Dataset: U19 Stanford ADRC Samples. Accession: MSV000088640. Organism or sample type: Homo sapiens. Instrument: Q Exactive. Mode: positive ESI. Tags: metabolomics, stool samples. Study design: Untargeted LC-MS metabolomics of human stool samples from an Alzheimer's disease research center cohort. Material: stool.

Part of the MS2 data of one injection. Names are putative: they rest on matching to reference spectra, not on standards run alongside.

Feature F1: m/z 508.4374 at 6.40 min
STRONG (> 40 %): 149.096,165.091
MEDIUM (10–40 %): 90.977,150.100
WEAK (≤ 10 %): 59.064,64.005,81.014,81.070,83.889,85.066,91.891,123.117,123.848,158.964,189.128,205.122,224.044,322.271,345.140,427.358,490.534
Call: Composition C31H58NO4+; not identified further. Class: Prenol lipids. (p = 0.93).
Peak assignments: 81.070 C6H9+ | 149.096 C10H13O+ | 165.091 C10H13O2+ | 189.128 C13H17O+ | 205.122 C13H17O2+ | 427.358 C29H47O2+ (C2H11NO2 lost)

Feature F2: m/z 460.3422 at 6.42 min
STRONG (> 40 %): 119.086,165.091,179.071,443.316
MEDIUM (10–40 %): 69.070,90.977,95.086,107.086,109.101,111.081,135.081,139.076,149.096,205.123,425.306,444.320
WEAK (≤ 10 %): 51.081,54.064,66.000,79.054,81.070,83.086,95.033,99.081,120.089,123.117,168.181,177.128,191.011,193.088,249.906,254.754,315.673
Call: Composition C28H46NO4+; not identified further. (p = 0.99).
Peak assignments: 69.070 C5H9+ | 79.054 C6H7+ | 81.070 C6H9+ | 83.086 C6H11+ | 95.033 C2H7O4+ | 95.086 C7H11+ | 99.081 C6H11O+ | 107.086 C8H11+ | 109.101 C8H13+ | 111.081 C7H11O+ | 119.086 C9H11+ | 123.117 C9H15+ | 135.081 C9H11O+ | 139.076 C8H11O2+ | 149.096 C10H13O+ | 165.091 C10H13O2+ | 177.128 C12H17O+ | 179.071 C10H11O3+ | 205.123 C13H17O2+ | 425.306 C28H41O3+ (H2O + NH3 lost) | 443.316 C28H43O4+ (NH3 lost)

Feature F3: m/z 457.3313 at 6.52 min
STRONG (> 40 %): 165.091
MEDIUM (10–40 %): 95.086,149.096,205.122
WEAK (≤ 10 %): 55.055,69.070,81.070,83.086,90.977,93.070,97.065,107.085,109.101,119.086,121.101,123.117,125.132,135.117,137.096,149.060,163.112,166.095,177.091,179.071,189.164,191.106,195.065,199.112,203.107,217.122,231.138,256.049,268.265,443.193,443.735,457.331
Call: Composition C29H45O4+; not identified further. Class: Prenol lipids. (p = 1.00).
Peak assignments: 69.070 C5H9+ | 81.070 C6H9+ | 95.086 C7H11+ | 109.101 C8H13+ | 121.101 C9H13+ | 123.117 C9H15+ | 149.060 C9H9O2+ | 149.096 C10H13O+ | 163.112 C11H15O+ | 165.091 C10H13O2+ | 177.091 C11H13O2+ | 191.106 C12H15O2+ | 203.107 C13H15O2+ | 205.122 C13H17O2+ | 457.331 precursor

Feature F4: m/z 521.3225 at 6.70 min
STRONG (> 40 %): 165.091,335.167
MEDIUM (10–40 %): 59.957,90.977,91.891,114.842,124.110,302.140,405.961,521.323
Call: Not annotated.

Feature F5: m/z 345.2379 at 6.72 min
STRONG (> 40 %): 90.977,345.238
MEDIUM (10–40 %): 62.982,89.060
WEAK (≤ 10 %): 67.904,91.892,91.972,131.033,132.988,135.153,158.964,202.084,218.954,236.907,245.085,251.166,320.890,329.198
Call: No confident match or formula.

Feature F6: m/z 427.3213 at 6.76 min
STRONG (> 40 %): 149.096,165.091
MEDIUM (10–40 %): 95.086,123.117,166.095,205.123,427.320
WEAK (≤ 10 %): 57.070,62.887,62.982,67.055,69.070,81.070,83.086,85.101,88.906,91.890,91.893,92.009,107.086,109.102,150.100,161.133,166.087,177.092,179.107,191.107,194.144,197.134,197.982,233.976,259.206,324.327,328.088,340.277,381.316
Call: Ion formula probably C28H43O3+. (p = 0.68).
Peak assignments: 69.070 C5H9+ | 81.070 C6H9+ | 83.086 C6H11+ | 95.086 C7H11+ | 107.086 C8H11+ | 109.102 C8H13+ | 123.117 C9H15+ | 149.096 C10H13O+ | 161.133 C12H17+ | 165.091 C10H13O2+ | 205.123 C13H17O2+ | 381.316 C27H41O+ (CH2O2 lost) | 427.320 precursor

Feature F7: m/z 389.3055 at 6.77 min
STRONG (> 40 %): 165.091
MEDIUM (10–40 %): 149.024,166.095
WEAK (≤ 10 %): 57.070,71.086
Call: C25H41O3+; most likely C25H40O3 as [M+H]+. No structure assigned. Class: Benzopyrans. (p = 0.90).
Peak assignments: 149.024 C8H5O3+ | 165.091 C10H13O2+
Candidates for C25H40O3 [M+H]+, with the chance of each: 0.45 CC(=O)C(C)CCCC(C)CCCC1(C)CCc2c(C)c(O)c(C)c(C)c2O1 | 0.04 CCCCCCCCCCC1(C)CCc2c(C)c(OC(C)=O)c(C)c(C)c2O1 | 0.03 Cc1c(C)c2c(c(C)c1O)CCC(C)(CCCC(C)CCCC(C)CC=O)O2 (in silico) | 0.48 something else

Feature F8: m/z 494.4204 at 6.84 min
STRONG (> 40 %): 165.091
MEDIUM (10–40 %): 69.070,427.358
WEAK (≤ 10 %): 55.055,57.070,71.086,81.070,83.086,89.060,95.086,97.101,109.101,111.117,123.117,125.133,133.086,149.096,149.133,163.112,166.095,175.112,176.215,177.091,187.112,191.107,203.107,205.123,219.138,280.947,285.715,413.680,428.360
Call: C30H56NO4+; most likely C30H52O4 as [M+NH4]+. No structure assigned. Class: Prenol lipids. (p = 0.97).
Peak assignments: 57.070 C4H9+ | 69.070 C5H9+ | 81.070 C6H9+ | 83.086 C6H11+ | 95.086 C7H11+ | 97.101 C7H13+ | 149.096 C10H13O+ | 163.112 C11H15O+ | 165.091 C10H13O2+ | 177.091 C11H13O2+ | 191.107 C12H15O2+ | 203.107 C13H15O2+ | 205.123 C13H17O2+ | 219.138 C14H19O2+ | 427.358 C29H47O2+ (CH9NO2 lost)

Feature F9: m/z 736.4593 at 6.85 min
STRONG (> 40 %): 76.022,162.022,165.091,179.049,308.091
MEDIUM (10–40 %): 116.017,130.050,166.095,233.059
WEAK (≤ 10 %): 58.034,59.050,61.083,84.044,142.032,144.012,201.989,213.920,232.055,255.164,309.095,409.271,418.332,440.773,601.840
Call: C39H66N3O8S+; most likely C39H65N3O8S as [M+H]+. No structure assigned. (p = 0.95).
Peak assignments: 59.050 C3H7O+ | 76.022 C2H6NS+ | 84.044 C4H6NO+ | 116.017 C4H6NOS+ | 130.050 C5H8NO3+ | 142.032 C6H8NOS+ | 144.012 C5H6NO2S+ | 162.022 C5H8NO3S+ | 165.091 C10H13O2+ | 232.055 C11H10N3OS+ | 409.271 C22H37N2O5+ | 418.332 C26H44NO3+

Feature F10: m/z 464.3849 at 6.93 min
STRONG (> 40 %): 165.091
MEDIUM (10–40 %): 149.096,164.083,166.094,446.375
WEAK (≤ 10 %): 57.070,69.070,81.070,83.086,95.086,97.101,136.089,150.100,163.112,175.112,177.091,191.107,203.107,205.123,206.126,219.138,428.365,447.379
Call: C27H50N3O3+ fits the precursor and fragments; [M+H]+ of C27H49N3O3. Structure not assigned.
Peak assignments: 69.070 C5H9+ | 83.086 C6H11+ | 149.096 C10H13O+ | 163.112 C11H15O+ | 164.083 C10H12O2+• | 165.091 C10H13O2+ | 205.123 C13H17O2+ | 428.365 C27H46N3O+ (2 H2O lost) | 446.375 C27H48N3O2+ (H2O lost)

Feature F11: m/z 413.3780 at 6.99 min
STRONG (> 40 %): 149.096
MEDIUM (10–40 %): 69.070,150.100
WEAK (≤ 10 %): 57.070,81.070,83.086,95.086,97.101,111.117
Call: Composition C29H49O+; not identified further. Class: Prenol lipids. (p = 0.99).
Peak assignments: 69.070 C5H9+ | 83.086 C6H11+ | 149.096 C10H13O+

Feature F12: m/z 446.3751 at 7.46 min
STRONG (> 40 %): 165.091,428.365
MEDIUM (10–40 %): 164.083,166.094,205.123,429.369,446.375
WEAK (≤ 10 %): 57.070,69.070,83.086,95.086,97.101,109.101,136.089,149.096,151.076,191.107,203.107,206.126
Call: C27H48N3O2+ fits the precursor and fragments; [M+H]+ of C27H47N3O2. Structure not assigned.
Peak assignments: 149.096 C10H13O+ | 164.083 C10H12O2+• | 165.091 C10H13O2+ | 205.123 C13H17O2+ | 428.365 C27H46N3O+ (H2O lost) | 446.375 precursor

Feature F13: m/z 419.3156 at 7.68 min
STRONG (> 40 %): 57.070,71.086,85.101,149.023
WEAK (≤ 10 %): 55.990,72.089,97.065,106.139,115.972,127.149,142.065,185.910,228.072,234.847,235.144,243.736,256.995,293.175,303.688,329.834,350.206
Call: [M+H]+, C26H42O4, CC(C)CCCCCCOC(=O)c1ccccc1C(=O)OCCCCCCC(C)C, Diisononyl phthalate [level 2] The spectrum does not separate it from Maxacalcitol (C=C1C(=CC=C2CCCC3(C)C2CCC3C(C)OCCC(C)(C)O)CC(O)CC1O). Class: Benzenoids / Benzene and substituted derivatives.
Peak assignments: 57.070 C4H9+ | 71.086 C5H11+ | 85.101 C6H13+ | 149.023 C8H5O3+ | 293.175 C17H25O4+ (C9H18 lost)

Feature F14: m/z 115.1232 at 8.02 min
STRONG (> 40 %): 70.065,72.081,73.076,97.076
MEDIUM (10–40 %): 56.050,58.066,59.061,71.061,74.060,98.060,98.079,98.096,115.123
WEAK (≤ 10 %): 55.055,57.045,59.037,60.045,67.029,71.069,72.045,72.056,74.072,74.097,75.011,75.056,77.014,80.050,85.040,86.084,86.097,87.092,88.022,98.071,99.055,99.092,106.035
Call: C6H15N2+; most likely C6H14N2 as [M+H]+. No structure assigned. (p = 0.95).
Peak assignments: 55.055 C4H7+ (C2H8N2 lost) | 56.050 C3H6N+ (C3H9N lost) | 57.045 C2H5N2+ (C4H10 lost) | 58.066 C3H8N+ (C3H7N lost) | 59.061 C2H7N2+ (C4H8 lost) | 70.065 C4H8N+ (C2H7N lost) | 71.061 C3H7N2+ (C3H8 lost) | 72.081 C4H10N+ (C2H5N lost) | 73.076 C3H9N2+ (C3H6 lost) | 74.097 C4H12N+ (C2H3N lost) | 86.097 C5H12N+ (CH3N lost) | 87.092 C4H11N2+ (C2H4 lost) | 98.096 C6H12N+ (NH3 lost) | 99.092 C5H11N2+ (CH4 lost) | 115.123 precursor

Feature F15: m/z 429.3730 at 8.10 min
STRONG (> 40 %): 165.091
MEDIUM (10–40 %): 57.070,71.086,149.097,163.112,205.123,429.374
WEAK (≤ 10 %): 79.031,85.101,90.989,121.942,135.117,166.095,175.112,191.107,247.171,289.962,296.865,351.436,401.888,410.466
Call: Composition C29H49O2+; not identified further. (p = 0.92).
Peak assignments: 57.070 C4H9+ | 71.086 C5H11+ | 85.101 C6H13+ | 135.117 C10H15+ | 149.097 C10H13O+ | 163.112 C11H15O+ | 165.091 C10H13O2+ | 175.112 C12H15O+ | 191.107 C12H15O2+ | 205.123 C13H17O2+ | 247.171 C16H23O2+ (C13H26 lost) | 429.374 precursor
